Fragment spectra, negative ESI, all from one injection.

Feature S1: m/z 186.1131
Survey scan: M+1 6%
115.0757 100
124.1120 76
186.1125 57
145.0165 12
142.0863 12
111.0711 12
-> Likely formula C9H17NO3 ([M-H]-, ion C9H16NO3-). It comes off at 1.8 min. CE 57.
Chance of each structure for C9H17NO3 [M-H]-: 4-methyl-2-(2-oxopropylamino)pentanoic acid, CC(=O)CNC(CC(C)C)C(=O)O (0.50) | 3-methyl-2-(2-oxopropylamino)pentanoic acid, CCC(C)C(NCC(C)=O)C(=O)O (0.05) | other (0.45)

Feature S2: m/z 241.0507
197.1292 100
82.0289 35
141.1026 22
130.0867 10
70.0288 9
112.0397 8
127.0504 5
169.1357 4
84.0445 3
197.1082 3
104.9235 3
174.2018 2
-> No confident match or formula. It comes off at 1.6 min. CE 57.

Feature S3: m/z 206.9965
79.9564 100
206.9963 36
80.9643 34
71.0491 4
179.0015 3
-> Likely formula C6H8O6S ([M-H]-, ion C6H7O6S-). It comes off at 1.7 min. CE 57.
Chance of each structure for C6H8O6S [M-H]-: furaneol sulfate, CC1=C(OS(=O)(=O)O)C(=O)C(C)O1 (0.10) | 4.5-Dimethyl-3-hydroxy-2,5-dihydrofuran-2-one sulfate, CC1=C(OS(=O)(=O)O)C(=O)OC1C (0.08) | other (0.82)

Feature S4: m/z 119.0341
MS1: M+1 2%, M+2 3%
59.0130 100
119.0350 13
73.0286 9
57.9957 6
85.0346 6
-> The ion is C4H7O4-. It comes off at 1.7 min. CE 57.

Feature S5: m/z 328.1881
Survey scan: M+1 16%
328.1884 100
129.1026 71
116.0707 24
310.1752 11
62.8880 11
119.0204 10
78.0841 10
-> The ion is C15H26N3O5-. It comes off at 1.8 min. CE 57.

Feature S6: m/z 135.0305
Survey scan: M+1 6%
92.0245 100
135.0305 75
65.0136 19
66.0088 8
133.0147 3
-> Likely formula C5H4N4O ([M-H]-, ion C5H3N4O-). It comes off at 1.7 min. CE 57.
Chance of each structure for C5H4N4O [M-H]-: Hypoxanthine, Oc1ncnc2nc[nH]c12 (0.26) | Allopurinol, Oc1ncnc2n[nH]cc12 (0.16) | 2-Hydroxypurine, O=c1ncc2[nH]cnc2[nH]1 (0.05) | other (0.53)

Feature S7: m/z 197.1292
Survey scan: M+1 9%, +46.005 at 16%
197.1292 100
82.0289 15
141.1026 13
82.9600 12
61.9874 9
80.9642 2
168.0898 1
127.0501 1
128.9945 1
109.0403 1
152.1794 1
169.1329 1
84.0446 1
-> The ion is C10H17N2O2-. Class: Carboxylic acids and derivatives. It comes off at 1.6 min. CE 57.

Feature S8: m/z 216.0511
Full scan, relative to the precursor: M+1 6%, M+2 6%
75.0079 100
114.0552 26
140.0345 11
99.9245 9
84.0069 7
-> Likely formula C8H11NO6 ([M-H]-, ion C8H10NO6-). It comes off at 1.6 min. CE 57.
Chance of each structure for C8H11NO6 [M-H]-: O=C(O)COC(=O)N1CCCC1C(=O)O (in silico) (0.15) | other (0.85)

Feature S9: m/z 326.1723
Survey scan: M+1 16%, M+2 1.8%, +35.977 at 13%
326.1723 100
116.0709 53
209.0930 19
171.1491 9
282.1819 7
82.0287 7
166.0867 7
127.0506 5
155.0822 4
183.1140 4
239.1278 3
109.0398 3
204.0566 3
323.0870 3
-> The ion is C15H24N3O5-. It comes off at 1.6 min. CE 57.

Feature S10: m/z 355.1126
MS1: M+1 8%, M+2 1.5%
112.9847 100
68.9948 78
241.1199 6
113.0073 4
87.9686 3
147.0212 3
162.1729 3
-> Likely formula C11H18N2O4 ([M+CF3COO]-, ion C13H18F3N2O6-). Another ion of the same compound would help confirm this. It comes off at 1.6 min. CE 57.

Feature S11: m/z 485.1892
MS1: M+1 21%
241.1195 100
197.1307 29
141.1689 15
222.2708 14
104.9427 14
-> No annotation. It comes off at 1.7 min. CE 57.

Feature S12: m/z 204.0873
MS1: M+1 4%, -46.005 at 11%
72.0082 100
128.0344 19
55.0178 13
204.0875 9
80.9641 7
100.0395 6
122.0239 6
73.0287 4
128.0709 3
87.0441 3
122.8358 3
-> The ion is C8H14NO5-. It comes off at 1.7 min. CE 57.

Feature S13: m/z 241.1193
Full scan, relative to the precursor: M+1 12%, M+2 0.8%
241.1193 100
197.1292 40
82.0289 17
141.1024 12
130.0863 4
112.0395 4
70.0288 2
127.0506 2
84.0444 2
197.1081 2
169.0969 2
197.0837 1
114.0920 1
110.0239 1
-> Likely formula C11H18N2O4 ([M-H]-, ion C11H17N2O4-). It comes off at 1.6 min. CE 57.
Chance of each structure for C11H18N2O4 [M-H]-: Pyroglutamylleucine, CC(C)CC(NC(=O)C1CCC(=O)N1)C(=O)O (0.41) | PyroglutamylIsoleucine, CCC(C)C(NC(=O)C1CCC(=O)N1)C(=O)O (0.28) | 2-[(5-oxopyrrolidine-2-carbonyl)amino]hexanoic acid, CCCCC(NC(=O)C1CCC(=O)N1)C(=O)O (0.05) | other (0.26)

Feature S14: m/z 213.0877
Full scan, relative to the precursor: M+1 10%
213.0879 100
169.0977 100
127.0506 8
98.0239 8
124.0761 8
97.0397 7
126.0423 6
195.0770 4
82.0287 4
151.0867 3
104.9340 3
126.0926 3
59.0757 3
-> Likely formula C9H14N2O4 ([M-H]-, ion C9H13N2O4-). It comes off at 1.7 min. CE 57.
Chance of each structure for C9H14N2O4 [M-H]-: Cairomycin A, CC(C)C1NC(=O)C(CC(=O)O)NC1=O (0.36) | 3-(5-ethyl-3,6-dioxopiperazin-2-yl)propanoic acid, CCC1NC(=O)C(CCC(=O)O)NC1=O (0.04) | CC1NC(=O)C(CCCC(=O)O)NC1=O (in silico) (0.03) | other (0.57)

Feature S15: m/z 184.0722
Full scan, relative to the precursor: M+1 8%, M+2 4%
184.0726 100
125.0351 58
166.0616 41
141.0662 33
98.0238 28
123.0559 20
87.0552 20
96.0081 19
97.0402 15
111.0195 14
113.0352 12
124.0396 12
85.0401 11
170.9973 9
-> The ion is C7H10N3O3-. It comes off at 1.7 min. CE 57.

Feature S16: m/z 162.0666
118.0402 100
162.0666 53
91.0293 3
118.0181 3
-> Tentative composition C8H8N3O-. It comes off at 1.7 min. CE 57.

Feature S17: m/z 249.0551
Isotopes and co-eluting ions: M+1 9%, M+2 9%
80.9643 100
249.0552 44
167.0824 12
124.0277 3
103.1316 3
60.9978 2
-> Likely formula C8H14N2O5S ([M-H]-, ion C8H13N2O5S-). It comes off at 1.8 min. CE 57.
Chance of each structure for C8H14N2O5S [M-H]-: CC(C)C1NC(=O)C(CS(=O)(=O)O)NC1=O (in silico) (0.16) | other (0.84)

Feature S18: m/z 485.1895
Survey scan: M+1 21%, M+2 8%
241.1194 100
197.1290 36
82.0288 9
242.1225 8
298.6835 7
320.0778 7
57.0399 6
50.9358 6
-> No annotation. It comes off at 1.6 min. CE 57.

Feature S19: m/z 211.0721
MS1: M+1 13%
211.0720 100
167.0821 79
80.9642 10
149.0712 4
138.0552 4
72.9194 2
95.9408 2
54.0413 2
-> Likely formula C9H12N2O4 ([M-H]-, ion C9H11N2O4-). It comes off at 1.8 min. CE 57.

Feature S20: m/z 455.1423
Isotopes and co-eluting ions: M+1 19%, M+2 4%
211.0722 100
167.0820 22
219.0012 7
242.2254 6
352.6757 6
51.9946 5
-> Unknown. It comes off at 1.7 min. CE 57.

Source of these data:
MS platform: Thermo Q Exactive HF hybrid Orbitrap
Preparation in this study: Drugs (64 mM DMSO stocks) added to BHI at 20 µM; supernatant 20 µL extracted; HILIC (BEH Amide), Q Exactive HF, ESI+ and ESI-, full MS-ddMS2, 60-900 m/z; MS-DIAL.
Run details: material: bacterial growth medium; run type: medium control; medium: Brain Heart Infusion; dose: 20 µM; chromatography: HILIC; ACQUITY UPLC BEH Amide (150 x 2.1mm,1.7um)
Study: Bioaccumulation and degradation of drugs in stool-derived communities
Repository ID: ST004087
